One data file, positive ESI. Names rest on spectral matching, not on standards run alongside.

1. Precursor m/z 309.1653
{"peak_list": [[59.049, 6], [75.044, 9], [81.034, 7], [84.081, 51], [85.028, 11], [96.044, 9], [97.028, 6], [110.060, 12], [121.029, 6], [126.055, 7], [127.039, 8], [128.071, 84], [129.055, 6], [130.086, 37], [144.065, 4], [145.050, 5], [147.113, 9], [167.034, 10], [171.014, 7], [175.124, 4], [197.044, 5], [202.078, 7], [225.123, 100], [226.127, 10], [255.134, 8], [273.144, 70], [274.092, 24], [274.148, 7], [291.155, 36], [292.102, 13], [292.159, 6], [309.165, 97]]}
Level 3: C12H24N2O7 | [M+H]+ | fructosyl-lysine or isomer | NC(CCCCNCC(=O)C(O)C(O)C(O)CO)C(=O)O. RT 2.2 min. CE 25.
Peaks: 81.034 C5H5O+ | 84.081 C5H10N+ | 85.028 C4H5O2+ | 96.044 C5H6NO+ | 110.060 C6H8NO+ | 126.055 C6H8NO2+ | 128.071 C6H10NO2+ | 130.086 C6H12NO2+ | 144.065 C6H10NO3+ | 147.113 C6H15N2O2+ | 175.124 C11H15N2+ | 225.123 C11H17N2O3+ (CH8O4 lost) | 255.134 C12H19N2O4+ (3 H2O lost) | 273.144 C12H21N2O5+ (2 H2O lost) | 291.155 C12H23N2O6+ (H2O lost) | 309.165 C12H25N2O7+ precursor

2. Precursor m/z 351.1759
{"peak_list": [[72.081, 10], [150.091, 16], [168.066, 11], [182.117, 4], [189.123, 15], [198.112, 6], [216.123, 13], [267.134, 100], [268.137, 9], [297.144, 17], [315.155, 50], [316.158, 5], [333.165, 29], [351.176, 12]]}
Likely formula C14H26N2O8 ([M+H]+, ion C14H27N2O8+). RT 2.1 min. CE 25.
Peaks: 72.081 C4H10N+ | 150.091 C9H12NO+ | 168.066 C8H10NO3+ | 182.117 C10H16NO2+ | 189.123 C8H17N2O3+ | 198.112 C10H16NO3+ | 216.123 C10H18NO4+ | 267.134 C13H19N2O4+ (CH8O4 lost) | 297.144 C14H21N2O5+ (3 H2O lost) | 315.155 C14H23N2O6+ (2 H2O lost) | 333.165 C14H25N2O7+ (H2O lost) | 351.176 C14H27N2O8+ precursor

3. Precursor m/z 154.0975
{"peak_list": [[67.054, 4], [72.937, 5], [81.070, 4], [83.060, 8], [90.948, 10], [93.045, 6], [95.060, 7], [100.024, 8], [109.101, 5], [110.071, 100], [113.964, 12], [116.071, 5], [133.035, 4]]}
The ion is C7H12N3O+. RT 2.2 min. CE 25.
Peaks: 67.054 C5H7+ (C2H5N3O lost) | 81.070 C6H9+ (CH3N3O lost) | 83.060 C4H7N2+ (C3H5NO lost) | 93.045 C5H5N2+ (C2H7NO lost) | 95.060 C5H7N2+ (C2H5NO lost) | 110.071 C5H8N3+ (C2H4O lost)

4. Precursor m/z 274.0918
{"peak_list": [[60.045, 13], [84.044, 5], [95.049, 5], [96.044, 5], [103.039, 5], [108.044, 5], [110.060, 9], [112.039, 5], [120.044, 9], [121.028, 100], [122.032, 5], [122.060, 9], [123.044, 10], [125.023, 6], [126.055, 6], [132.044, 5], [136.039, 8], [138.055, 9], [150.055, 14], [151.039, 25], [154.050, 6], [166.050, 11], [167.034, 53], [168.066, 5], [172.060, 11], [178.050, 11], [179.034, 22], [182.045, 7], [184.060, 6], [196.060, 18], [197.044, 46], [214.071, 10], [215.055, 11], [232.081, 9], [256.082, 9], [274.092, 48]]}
The ion is C11H16NO7+. RT 2.5 min. CE 25.
Peaks: 60.045 C2H6NO+ | 84.044 C4H6NO+ | 95.049 C6H7O+ | 96.044 C5H6NO+ | 103.039 C4H7O3+ | 108.044 C6H6NO+ | 110.060 C6H8NO+ | 112.039 C5H6NO2+ | 120.044 C7H6NO+ | 121.028 C7H5O2+ | 122.060 C7H8NO+ | 123.044 C7H7O2+ | 125.023 C6H5O3+ | 126.055 C6H8NO2+ | 132.044 C8H6NO+ | 136.039 C7H6NO2+ | 138.055 C7H8NO2+ | 150.055 C8H8NO2+ | 151.039 C8H7O3+ | 154.050 C7H8NO3+ | 166.050 C8H8NO3+ | 167.034 C8H7O4+ | 168.066 C8H10NO3+ | 172.060 C7H10NO4+ | 178.050 C9H8NO3+ (C2H8O4 lost) | 179.034 C9H7O4+ (C2H9NO3 lost) | 182.045 C8H8NO4+ (C3H8O3 lost) | 184.060 C8H10NO4+ (C3H6O3 lost) | 196.060 C9H10NO4+ (C2H6O3 lost) | 197.044 C9H9O5+ (C2H7NO2 lost) | 214.071 C9H12NO5+ (C2H4O2 lost) | 215.055 C9H11O6+ (C2H5NO lost) | 232.081 C9H14NO6+ (C2H2O lost) | 256.082 C11H14NO6+ (H2O lost) | 274.092 C11H16NO7+ precursor

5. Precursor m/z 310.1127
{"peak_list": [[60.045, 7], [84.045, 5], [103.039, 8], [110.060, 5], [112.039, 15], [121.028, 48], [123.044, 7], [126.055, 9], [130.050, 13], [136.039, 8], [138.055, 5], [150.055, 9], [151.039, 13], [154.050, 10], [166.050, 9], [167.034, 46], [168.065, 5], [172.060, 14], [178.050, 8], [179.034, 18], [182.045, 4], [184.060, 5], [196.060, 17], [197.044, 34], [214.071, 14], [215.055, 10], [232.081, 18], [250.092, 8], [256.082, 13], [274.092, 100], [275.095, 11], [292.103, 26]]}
The ion is C11H20NO9+. RT 2.5 min. CE 25.
Peaks: 60.045 C2H6NO+ | 84.045 C4H6NO+ | 103.039 C4H7O3+ | 110.060 C6H8NO+ | 112.039 C5H6NO2+ | 121.028 C7H5O2+ | 123.044 C7H7O2+ | 126.055 C6H8NO2+ | 130.050 C5H8NO3+ | 136.039 C7H6NO2+ | 138.055 C7H8NO2+ | 150.055 C8H8NO2+ | 151.039 C8H7O3+ | 154.050 C7H8NO3+ | 166.050 C8H8NO3+ | 167.034 C8H7O4+ | 168.065 C8H10NO3+ | 172.060 C7H10NO4+ | 178.050 C9H8NO3+ | 179.034 C9H7O4+ | 182.045 C8H8NO4+ | 184.060 C8H10NO4+ | 196.060 C9H10NO4+ | 197.044 C9H9O5+ | 214.071 C9H12NO5+ (C2H8O4 lost) | 215.055 C9H11O6+ (C2H9NO3 lost) | 232.081 C9H14NO6+ (C2H6O3 lost) | 250.092 C9H16NO7+ (C2H4O2 lost) | 256.082 C11H14NO6+ (3 H2O lost) | 274.092 C11H16NO7+ (2 H2O lost) | 292.103 C11H18NO8+ (H2O lost)

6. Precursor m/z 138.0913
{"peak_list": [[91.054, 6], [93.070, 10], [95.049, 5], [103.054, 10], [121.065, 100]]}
The ion is C8H12NO+. RT 2.1 min. CE 25.
Peaks: 91.054 C7H7+ (CH5NO lost) | 93.070 C7H9+ (CH3NO lost) | 95.049 C6H7O+ (C2H5N lost) | 103.054 C8H7+ (H2O + NH3 lost) | 121.065 C8H9O+ (NH3 lost)

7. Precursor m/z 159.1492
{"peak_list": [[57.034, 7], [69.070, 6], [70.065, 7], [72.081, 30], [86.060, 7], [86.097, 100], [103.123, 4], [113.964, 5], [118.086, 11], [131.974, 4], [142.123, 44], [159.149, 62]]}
Level 3: C8H18N2O | [M+H]+ | C3:0 Cadaverine or isomer | CCC(=O)NCCCCCN The isomer putrescine-C4:0 (CCCC(=O)NCCCCN) fits about as well. RT 2.1 min. CE 25.
Peaks: 57.034 C3H5O+ | 69.070 C5H9+ (C3H10N2O lost) | 70.065 C4H8N+ (C4H11NO lost) | 72.081 C4H10N+ (C4H9NO lost) | 86.060 C4H8NO+ (C4H11N lost) | 86.097 C5H12N+ (C3H7NO lost) | 103.123 C5H15N2+ (C3H4O lost) | 142.123 C8H16NO+ (NH3 lost) | 159.149 C8H19N2O+ precursor

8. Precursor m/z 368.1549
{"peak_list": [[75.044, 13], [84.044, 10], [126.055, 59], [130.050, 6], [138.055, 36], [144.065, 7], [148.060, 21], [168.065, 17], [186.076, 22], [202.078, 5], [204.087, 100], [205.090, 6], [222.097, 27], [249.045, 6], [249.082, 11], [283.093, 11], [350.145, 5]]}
Likely formula C14H25NO10 ([M+H]+, ion C14H26NO10+). RT 2.2 min. CE 25.
Peaks: 75.044 C3H7O2+ | 84.044 C4H6NO+ | 126.055 C6H8NO2+ | 130.050 C5H8NO3+ | 138.055 C7H8NO2+ | 144.065 C6H10NO3+ | 148.060 C5H10NO4+ | 168.065 C8H10NO3+ | 186.076 C8H12NO4+ | 204.087 C8H14NO5+ | 222.097 C8H16NO6+ | 350.145 C14H24NO9+ (H2O lost)
Chance of each structure for C14H25NO10 [M+H]+: CC(=O)NC1C(O)OC(CO)C(O)C1OC1OC(C)C(O)C(O)C1O: 0.10 | alpha-Fucp-(1->4)-GlcpNAc, CC(=O)NC1C(O)OC(CO)C(OC2OC(C)C(O)C(O)C2O)C1O: 0.07 | something else: 0.83

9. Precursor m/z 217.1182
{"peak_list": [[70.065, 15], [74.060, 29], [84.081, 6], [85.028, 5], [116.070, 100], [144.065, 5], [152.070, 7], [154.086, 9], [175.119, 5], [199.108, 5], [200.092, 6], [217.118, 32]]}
Formula C9H16N2O4, ion [M+H]+. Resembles H-thr-pro-oh (NC(C(=O)N1CCCC1C(=O)O)C(C)O) but not peak for peak; possibly an isomer. RT 2.2 min. CE 25.
Peaks: 70.065 C4H8N+ | 74.060 C3H8NO+ | 84.081 C5H10N+ | 116.070 C5H10NO2+ | 154.086 C8H12NO2+ (CH5NO2 lost) | 199.108 C9H15N2O3+ (H2O lost) | 217.118 C9H17N2O4+ precursor

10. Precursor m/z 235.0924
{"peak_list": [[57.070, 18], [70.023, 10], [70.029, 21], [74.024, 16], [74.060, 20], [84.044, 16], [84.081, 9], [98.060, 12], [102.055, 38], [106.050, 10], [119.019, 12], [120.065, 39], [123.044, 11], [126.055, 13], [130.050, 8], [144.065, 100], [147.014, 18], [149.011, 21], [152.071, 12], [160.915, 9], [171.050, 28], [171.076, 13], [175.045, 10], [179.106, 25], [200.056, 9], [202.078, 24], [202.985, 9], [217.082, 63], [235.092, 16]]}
Likely formula C8H14N2O6 ([M+H]+, ion C8H15N2O6+). RT 2.2 min. CE 25.
Peaks: 57.070 C4H9+ | 70.029 C3H4NO+ | 74.024 C2H4NO2+ | 74.060 C3H8NO+ | 84.044 C4H6NO+ | 84.081 C5H10N+ | 98.060 C5H8NO+ | 102.055 C4H8NO2+ | 106.050 C3H8NO3+ | 120.065 C4H10NO3+ | 123.044 C7H7O2+ | 126.055 C6H8NO2+ | 130.050 C5H8NO3+ | 144.065 C6H10NO3+ (C2H5NO3 lost) | 171.076 C7H11N2O3+ (CH2O2 + H2O lost) | 200.056 C8H10NO5+ (H2O + NH3 lost) | 217.082 C8H13N2O5+ (H2O lost) | 235.092 C8H15N2O6+ precursor
Chance of each structure for C8H14N2O6 [M+H]+: beta-aspartyl-threonine, CC(O)C(NC(=O)CC(N)C(=O)O)C(=O)O: 0.38 | aspartylthreonine, CC(O)C(NC(=O)C(N)CC(=O)O)C(=O)O: 0.09 | something else: 0.53

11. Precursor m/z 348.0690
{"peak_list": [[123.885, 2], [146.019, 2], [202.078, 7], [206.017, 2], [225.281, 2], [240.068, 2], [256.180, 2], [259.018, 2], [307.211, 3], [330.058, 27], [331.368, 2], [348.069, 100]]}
Likely formula C11H19NO9 ([M+K]+, ion C11H19KNO9+). This ion alone may not settle the call. RT 2.5 min. CE 25.
Peaks: 330.058 C11H17KNO8+ (H2O lost) | 348.069 C11H19KNO9+ precursor

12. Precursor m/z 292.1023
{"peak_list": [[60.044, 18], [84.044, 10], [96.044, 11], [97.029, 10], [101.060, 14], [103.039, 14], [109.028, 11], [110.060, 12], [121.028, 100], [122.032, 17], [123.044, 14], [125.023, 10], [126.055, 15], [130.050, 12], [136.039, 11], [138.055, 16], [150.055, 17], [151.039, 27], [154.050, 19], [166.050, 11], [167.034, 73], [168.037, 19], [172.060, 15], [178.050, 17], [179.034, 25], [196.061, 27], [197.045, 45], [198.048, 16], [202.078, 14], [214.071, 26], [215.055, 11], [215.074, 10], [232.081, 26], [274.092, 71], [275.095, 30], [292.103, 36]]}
The ion is C11H18NO8+. RT 2.5 min. CE 25.
Peaks: 60.044 C2H6NO+ | 84.044 C4H6NO+ | 96.044 C5H6NO+ | 97.029 C5H5O2+ | 101.060 C5H9O2+ | 103.039 C4H7O3+ | 109.028 C6H5O2+ | 110.060 C6H8NO+ | 121.028 C7H5O2+ | 123.044 C7H7O2+ | 125.023 C6H5O3+ | 126.055 C6H8NO2+ | 130.050 C5H8NO3+ | 136.039 C7H6NO2+ | 138.055 C7H8NO2+ | 150.055 C8H8NO2+ | 151.039 C8H7O3+ | 154.050 C7H8NO3+ | 166.050 C8H8NO3+ | 167.034 C8H7O4+ | 172.060 C7H10NO4+ | 178.050 C9H8NO3+ | 179.034 C9H7O4+ | 196.061 C9H10NO4+ (C2H8O4 lost) | 197.045 C9H9O5+ (C2H9NO3 lost) | 214.071 C9H12NO5+ (C2H6O3 lost) | 215.055 C9H11O6+ (C2H7NO2 lost) | 232.081 C9H14NO6+ (C2H4O2 lost) | 274.092 C11H16NO7+ (H2O lost) | 292.103 C11H18NO8+ precursor

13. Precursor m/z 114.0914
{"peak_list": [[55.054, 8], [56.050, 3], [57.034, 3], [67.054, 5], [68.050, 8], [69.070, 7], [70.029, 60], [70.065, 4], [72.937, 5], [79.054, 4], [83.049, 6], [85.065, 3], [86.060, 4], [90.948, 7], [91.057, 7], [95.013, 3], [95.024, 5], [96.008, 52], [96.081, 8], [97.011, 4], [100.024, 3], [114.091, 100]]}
The ion is C6H12NO+. RT 2.4 min. CE 25.
Peaks: 55.054 C4H7+ (C2H5NO lost) | 56.050 C3H6N+ (C3H6O lost) | 57.034 C3H5O+ (C3H7N lost) | 67.054 C5H7+ (CH5NO lost) | 68.050 C4H6N+ (C2H6O lost) | 69.070 C5H9+ (CH3NO lost) | 70.029 C3H4NO+ (C3H8 lost) | 70.065 C4H8N+ (C2H4O lost) | 79.054 C6H7+ (H2O + NH3 lost) | 83.049 C5H7O+ (CH5N lost) | 85.065 C5H9O+ (CH3N lost) | 86.060 C4H8NO+ (C2H4 lost) | 96.081 C6H10N+ (H2O lost) | 114.091 C6H12NO+ precursor

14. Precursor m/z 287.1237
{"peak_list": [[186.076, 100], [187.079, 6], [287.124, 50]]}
Best ion formula, uncertain: C12H19N2O6+. RT 2.4 min. CE 25.
Peaks: 186.076 C8H12NO4+ | 287.124 C12H19N2O6+ precursor
Chance of each structure: Deoxymugineic acid (DMA), O=C(O)C(O)CCNC(CCN1CCC1C(=O)O)C(=O)O as [M+H-H2O]+: 0.26 | O=C(O)C1CCN1CCC(C(=O)O)N1CCC1C(=O)O as [M+H]+ (in silico): 0.14 | something else: 0.60

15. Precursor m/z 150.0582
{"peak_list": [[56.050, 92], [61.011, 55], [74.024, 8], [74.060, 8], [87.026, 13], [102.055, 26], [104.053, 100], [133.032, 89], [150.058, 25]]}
[M+H]+ of Methionine (C5H11NO2S); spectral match. CSCCC(N)C(=O)O Stereochemistry is not determined. RT 2.2 min. CE 25.
Peaks: 56.050 C3H6N+ (C2H6O2S lost) | 61.011 C2H5S+ (C3H7NO2 lost) | 74.024 C2H4NO2+ (C3H8S lost) | 74.060 C3H8NO+ (C2H4OS lost) | 87.026 C4H7S+ (CH5NO2 lost) | 102.055 C4H8NO2+ (CH4S lost) | 104.053 C4H10NS+ (CH2O2 lost) | 133.032 C5H9O2S+ (NH3 lost) | 150.058 C5H12NO2S+ precursor

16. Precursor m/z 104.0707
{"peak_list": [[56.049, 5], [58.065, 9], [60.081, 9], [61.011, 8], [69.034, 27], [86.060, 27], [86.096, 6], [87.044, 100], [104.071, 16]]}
Likely formula C4H9NO2 ([M+H]+, ion C4H10NO2+). RT 2.2 min. CE 25.
Peaks: 56.049 C3H6N+ (CH4O2 lost) | 58.065 C3H8N+ (CH2O2 lost) | 60.081 C3H10N+ (CO2 lost) | 69.034 C4H5O+ (H2O + NH3 lost) | 86.060 C4H8NO+ (H2O lost) | 87.044 C4H7O2+ (NH3 lost) | 104.071 C4H10NO2+ precursor
Chance of each structure for C4H9NO2 [M+H]+: gamma-Aminobutyric acid, NCCCC(=O)O: 0.37 | something else: 0.63

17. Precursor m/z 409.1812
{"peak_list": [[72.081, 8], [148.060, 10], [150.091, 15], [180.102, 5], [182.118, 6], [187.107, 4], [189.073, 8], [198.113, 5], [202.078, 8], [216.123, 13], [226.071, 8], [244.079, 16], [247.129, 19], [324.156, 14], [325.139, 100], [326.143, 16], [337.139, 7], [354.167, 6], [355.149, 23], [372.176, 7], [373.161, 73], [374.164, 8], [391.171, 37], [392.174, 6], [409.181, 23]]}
Likely formula C16H28N2O10 ([M+H]+, ion C16H29N2O10+). Class: Carboxylic acids and derivatives. RT 2.2 min. CE 25.
Peaks: 72.081 C4H10N+ | 148.060 C5H10NO4+ | 150.091 C9H12NO+ | 180.102 C10H14NO2+ | 182.118 C10H16NO2+ | 187.107 C8H15N2O3+ | 198.113 C10H16NO3+ | 216.123 C10H18NO4+ | 247.129 C10H19N2O5+ | 325.139 C15H21N2O6+ (CH8O4 lost) | 337.139 C16H21N2O6+ (H8O4 lost) | 355.149 C16H23N2O7+ (3 H2O lost) | 373.161 C16H25N2O8+ (2 H2O lost) | 391.171 C16H27N2O9+ (H2O lost) | 409.181 C16H29N2O10+ precursor
Chance of each structure for C16H28N2O10 [M+H]+: N-(1-deoxyfructos-1-yl)-valyl-glutamate, CC(C)C(NCC1(O)OCC(O)C(O)C1O)C(=O)NC(CCC(=O)O)C(=O)O: 0.11 | N-(1-deoxyfructos-1-yl)-isoleucyl-aspartate, CCC(C)C(NCC1(O)OCC(O)C(O)C1O)C(=O)NC(CC(=O)O)C(=O)O: 0.03 | CC(C)C(NCC(=O)C(O)C(O)C(O)CO)C(=O)NC(CCC(=O)O)C(=O)O (in silico): 0.03 | something else: 0.83

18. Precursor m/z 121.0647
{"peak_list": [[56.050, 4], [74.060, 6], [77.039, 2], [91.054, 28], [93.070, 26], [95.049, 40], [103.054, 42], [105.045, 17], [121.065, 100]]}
The ion is C8H9O+. RT 2.1 min. CE 25.
Peaks: 77.039 C6H5+ (C2H4O lost) | 91.054 C7H7+ (CH2O lost) | 93.070 C7H9+ (CO lost) | 95.049 C6H7O+ (C2H2 lost) | 103.054 C8H7+ (H2O lost) | 121.065 C8H9O+ precursor

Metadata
Source: Homo sapiens
Mass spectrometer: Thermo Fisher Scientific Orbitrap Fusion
Run details: extract: methanol; clinical group: maternal vitamin D deficient (25-D <20 ng/mL); material: infant stool; vitamin d status: Low; sample source: Infant Stool MS Ionization; chromatography: Reversed phase; Phenomenex Luna C18 (100 mm x 1 mm, 3-micron, 100 angstrom Pore)
Title: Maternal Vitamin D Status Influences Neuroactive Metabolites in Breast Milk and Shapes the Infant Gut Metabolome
